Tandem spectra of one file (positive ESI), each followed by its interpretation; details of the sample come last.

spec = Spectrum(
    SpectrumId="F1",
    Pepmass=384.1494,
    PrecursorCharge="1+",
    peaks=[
    (55.055,55,"C4H7+"),
    (67.055,22,"C5H7+"),
    (69.034,22,"C4H5O+"),
    (79.055,100,"C6H7+"),
    (81.070,29,"C6H9+"),
    (82.066,34,"C5H8N+"),
    (85.029,59,"C4H5O2+"),
    (107.086,39,"C8H11+"),
    (124.112,88,"C8H14N+"),
    (141.073,19,"C8H13S+")
]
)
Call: Likely formula C15H29NO6S2 ([M+H]+, ion C15H30NO6S2+). Confidence 0.96. Elutes at 495 s.
Ranked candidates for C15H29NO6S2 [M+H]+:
- CSCCCCCCCC(=NO)SC1OC(CO)C(O)C(O)C1O (0.40)
- not listed (0.60)

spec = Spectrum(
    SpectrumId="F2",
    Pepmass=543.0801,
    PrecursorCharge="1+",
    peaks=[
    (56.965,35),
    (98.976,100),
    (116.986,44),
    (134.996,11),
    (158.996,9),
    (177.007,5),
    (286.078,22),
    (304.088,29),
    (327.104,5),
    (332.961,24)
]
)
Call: Unknown. Elutes at 496 s.

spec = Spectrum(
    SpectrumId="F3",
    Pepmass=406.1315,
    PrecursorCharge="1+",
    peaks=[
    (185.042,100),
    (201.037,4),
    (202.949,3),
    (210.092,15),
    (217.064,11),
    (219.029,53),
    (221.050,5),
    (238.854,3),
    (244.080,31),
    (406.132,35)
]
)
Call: Likely formula C15H29NO6S2 ([M+Na]+, ion C15H29NNaO6S2+). Confidence 0.92. Elutes at 496 s.
Ranked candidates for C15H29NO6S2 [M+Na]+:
- CSCCCCCCCC(=NO)SC1OC(CO)C(O)C(O)C1O (0.52)
- not listed (0.48)

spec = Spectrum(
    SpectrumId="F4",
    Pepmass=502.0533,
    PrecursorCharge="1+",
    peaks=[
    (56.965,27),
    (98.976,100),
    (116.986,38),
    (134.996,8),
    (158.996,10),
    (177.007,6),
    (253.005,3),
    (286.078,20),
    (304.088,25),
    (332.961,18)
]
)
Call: No annotation. Elutes at 496 s.

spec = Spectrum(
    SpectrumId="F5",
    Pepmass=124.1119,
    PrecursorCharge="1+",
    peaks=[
    (60.958,20),
    (67.055,13,"C5H7+ loss of C3H7N"),
    (79.055,39,"C6H7+ loss of C2H7N"),
    (81.015,18),
    (81.070,13,"C6H9+ loss of C2H5N"),
    (82.066,15,"C5H8N+ loss of C3H6"),
    (96.045,12),
    (107.086,13,"C8H11+ loss of NH3"),
    (112.039,10),
    (124.112,100,"C8H14N+ precursor")
]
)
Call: The ion is C8H14N+. Confidence 0.91. Elutes at 496 s.

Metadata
Sample origin: Arabidopsis thaliana
MS platform: Q Exactive
Extract: methanol-water (1:1)
Time: 1 h after wounding
Genotype: wild type (Col)
Material: leaves
Setting: far-red enriched light
Method: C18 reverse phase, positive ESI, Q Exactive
Treatment: wounding
Dataset: Athaliana WT mutant 0-6h positive mode
Accession: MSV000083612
